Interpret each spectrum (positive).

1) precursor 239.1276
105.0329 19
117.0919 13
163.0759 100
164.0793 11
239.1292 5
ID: Likely formula C13H18O4 ([M+H]+, ion C13H19O4+). Class: Benzene and substituted derivatives. Confidence 1.00. tR 4.1 min.
Peaks: m/z 105.0329 C7H5O+ | m/z 117.0919 C6H13O2+ | m/z 163.0759 C10H11O2+ loss of C3H8O2 | m/z 239.1292 precursor
Structure candidates for C13H18O4 [M+H]+, most likely first: 1-(2-hydroxypropoxy)propan-2-yl benzoate, CC(O)COCC(C)OC(=O)c1ccccc1 (0.30) | 3-(3-hydroxypropoxy)propyl benzoate, O=C(OCCCOCCCO)c1ccccc1 (0.12) | 2-(2-hydroxypropoxy)propyl benzoate, CC(O)COC(C)COC(=O)c1ccccc1 (0.06) | 1-(1-hydroxypropan-2-yloxy)propan-2-yl benzoate, CC(CO)OCC(C)OC(=O)c1ccccc1 (0.06) | 2-(1-hydroxypropan-2-yloxy)propyl benzoate, CC(CO)OC(C)COC(=O)c1ccccc1 (0.03) | none of these (0.43)

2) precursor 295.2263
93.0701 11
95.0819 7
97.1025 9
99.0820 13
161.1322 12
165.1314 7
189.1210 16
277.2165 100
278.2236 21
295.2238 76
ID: Composition C18H31O3+; not identified further. Confidence 1.00. tR 4.2 min.
Peaks: m/z 93.0701 C7H9+ | m/z 97.1025 C7H13+ | m/z 99.0820 C6H11O+ | m/z 161.1322 C12H17+ | m/z 277.2165 C18H29O2+ loss of H2O | m/z 295.2238 precursor

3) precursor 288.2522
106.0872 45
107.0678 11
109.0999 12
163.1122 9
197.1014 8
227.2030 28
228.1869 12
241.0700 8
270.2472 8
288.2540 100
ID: Lauryl diethanolamide, CCCCCCCCCCCC(=O)N(CCO)CCO or a close isomer (C16H33NO3, [M+H]+). Class: Fatty Acyls. Confidence 0.91. tR 5.2 min.
Peaks: m/z 106.0872 C4H12NO2+ | m/z 109.0999 C8H13+ | m/z 227.2030 C14H27O2+ loss of C2H7NO | m/z 288.2540 precursor
Structure candidates for C16H33NO3 [M+H]+, most likely first: Lauryl diethanolamide, CCCCCCCCCCCC(=O)N(CCO)CCO (0.44) | none of these (0.56)

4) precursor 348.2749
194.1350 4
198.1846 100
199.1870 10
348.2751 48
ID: Likely formula C18H37NO5 ([M+H]+, ion C18H38NO5+). Confidence 1.00. tR 4.7 min.
Peaks: m/z 198.1846 C12H24NO+ | m/z 348.2751 precursor
Structure candidates for C18H37NO5 [M+H]+, most likely first: CCCCCCCCCC(=O)NCCOCCOCCOCCO (in silico) (0.23) | none of these (0.77)

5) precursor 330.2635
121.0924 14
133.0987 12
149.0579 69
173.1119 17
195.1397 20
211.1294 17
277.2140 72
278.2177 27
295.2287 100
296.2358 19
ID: Composition C18H36NO4+; not identified further. Confidence 0.91. tR 5.3 min.
Peaks: m/z 149.0579 C9H9O2+ | m/z 277.2140 C18H29O2+ loss of 2 H2O + NH3 | m/z 295.2287 C18H31O3+ loss of H2O + NH3

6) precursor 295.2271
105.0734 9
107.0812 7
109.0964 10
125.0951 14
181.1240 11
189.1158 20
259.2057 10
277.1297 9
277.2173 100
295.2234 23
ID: Composition C18H31O3+; not identified further. Possibly formed in the source. Confidence 0.98. tR 4.6 min.
Peaks: m/z 125.0951 C8H13O+ | m/z 181.1240 C11H17O2+ | m/z 259.2057 C18H27O+ loss of 2 H2O | m/z 277.2173 C18H29O2+ loss of H2O | m/z 295.2234 precursor

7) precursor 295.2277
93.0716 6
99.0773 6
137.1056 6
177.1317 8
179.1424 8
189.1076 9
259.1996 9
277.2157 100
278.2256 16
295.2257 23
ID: Composition C18H31O3+; not identified further. Class: Fatty Acyls. Possibly formed in the source. Confidence 0.98. tR 4.6 min.
Peaks: m/z 93.0716 C7H9+ | m/z 179.1424 C12H19O+ | m/z 277.2157 C18H29O2+ loss of H2O | m/z 295.2257 precursor

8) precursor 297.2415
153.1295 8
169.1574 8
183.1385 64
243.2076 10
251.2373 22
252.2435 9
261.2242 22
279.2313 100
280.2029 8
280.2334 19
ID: Likely formula C18H32O3 ([M+H]+, ion C18H33O3+). Confidence 0.82. tR 6.4 min.
Peaks: m/z 169.1574 C11H21O+ | m/z 183.1385 C11H19O2+ | m/z 251.2373 C17H31O+ loss of CH2O2 | m/z 261.2242 C18H29O+ loss of 2 H2O | m/z 279.2313 C18H31O2+ loss of H2O

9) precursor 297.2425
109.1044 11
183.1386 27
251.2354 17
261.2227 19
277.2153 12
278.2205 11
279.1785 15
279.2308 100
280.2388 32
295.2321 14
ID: Composition C18H33O3+; not identified further. Confidence 0.95. tR 6.4 min.
Peaks: m/z 183.1386 C11H19O2+ | m/z 251.2354 C17H31O+ loss of CH2O2 | m/z 261.2227 C18H29O+ loss of 2 H2O | m/z 279.2308 C18H31O2+ loss of H2O

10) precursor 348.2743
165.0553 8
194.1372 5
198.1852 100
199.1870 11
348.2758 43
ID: Likely formula C18H37NO5 ([M+H]+, ion C18H38NO5+). Confidence 1.00. tR 4.7 min.
Peaks: m/z 194.1372 C8H20NO4+ | m/z 198.1852 C12H24NO+ | m/z 348.2758 precursor
Structure candidates for C18H37NO5 [M+H]+, most likely first: CCCCCCCCCC(=O)NCCOCCOCCOCCO (in silico) (0.23) | none of these (0.77)

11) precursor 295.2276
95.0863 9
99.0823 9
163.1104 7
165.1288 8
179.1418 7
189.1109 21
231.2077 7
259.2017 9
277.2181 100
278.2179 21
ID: Likely formula C18H30O3 ([M+H]+, ion C18H31O3+). Confidence 0.96. tR 4.1 min.
Peaks: m/z 95.0863 C7H11+ | m/z 99.0823 C6H11O+ | m/z 163.1104 C11H15O+ | m/z 165.1288 C11H17O+ | m/z 179.1418 C12H19O+ | m/z 277.2181 C18H29O2+ loss of H2O

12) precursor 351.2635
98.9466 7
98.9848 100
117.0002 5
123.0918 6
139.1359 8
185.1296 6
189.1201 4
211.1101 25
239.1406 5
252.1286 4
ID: Likely formula C18H39O4P ([M+H]+, ion C18H40O4P+). Confidence 0.95. tR 8.7 min.
Peaks: m/z 98.9848 H4O4P+ | m/z 211.1101 C8H20O4P+ | m/z 239.1406 C10H24O4P+

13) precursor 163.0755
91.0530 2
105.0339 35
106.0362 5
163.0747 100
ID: Composition C10H11O2+; not identified further. Possibly formed in the source. Confidence 1.00. tR 4.0 min.
Peaks: m/z 91.0530 C7H7+ loss of C3H4O2 | m/z 105.0339 C7H5O+ loss of C3H6O | m/z 163.0747 precursor

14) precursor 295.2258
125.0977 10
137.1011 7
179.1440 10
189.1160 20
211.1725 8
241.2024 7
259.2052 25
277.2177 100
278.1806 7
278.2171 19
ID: Composition C18H31O3+; not identified further. Possibly formed in the source. Confidence 1.00. tR 4.7 min.
Peaks: m/z 125.0977 C8H13O+ | m/z 179.1440 C12H19O+ | m/z 259.2052 C18H27O+ loss of 2 H2O | m/z 277.2177 C18H29O2+ loss of H2O

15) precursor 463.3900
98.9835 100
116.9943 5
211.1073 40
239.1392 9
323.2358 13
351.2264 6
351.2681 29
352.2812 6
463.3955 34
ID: Likely formula C26H55O4P ([M+H]+, ion C26H56O4P+). Class: Organic phosphoric acids and derivatives. Confidence 0.93. tR 9.6 min.
Peaks: m/z 98.9835 H4O4P+ | m/z 211.1073 C8H20O4P+ | m/z 239.1392 C10H24O4P+ | m/z 323.2358 C16H36O4P+ | m/z 351.2681 C18H40O4P+ | m/z 463.3955 precursor
Structure candidates for C26H55O4P [M+H]+, most likely first: decyl dioctyl phosphate, CCCCCCCCCCOP(=O)(OCCCCCCCC)OCCCCCCCC (0.46) | decyl bis(6-methylheptyl) phosphate, CCCCCCCCCCOP(=O)(OCCCCCC(C)C)OCCCCCC(C)C (0.08) | bis(2-ethylhexyl) 8-methylnonyl phosphate, CCCCC(CC)COP(=O)(OCCCCCCCC(C)C)OCC(CC)CCCC (0.03) | CCCCCCCCCCOP(=O)(OCC(CC)CCCC)OCC(CC)CCCC (in silico) (0.03) | none of these (0.40)

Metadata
Source given for the study: environmental samples
MS platform: maXis
Method: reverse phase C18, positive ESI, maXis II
Material: soil swab near human cadaver
Treatment: cadaver decomposition
Setting: temperate forest facility
Title: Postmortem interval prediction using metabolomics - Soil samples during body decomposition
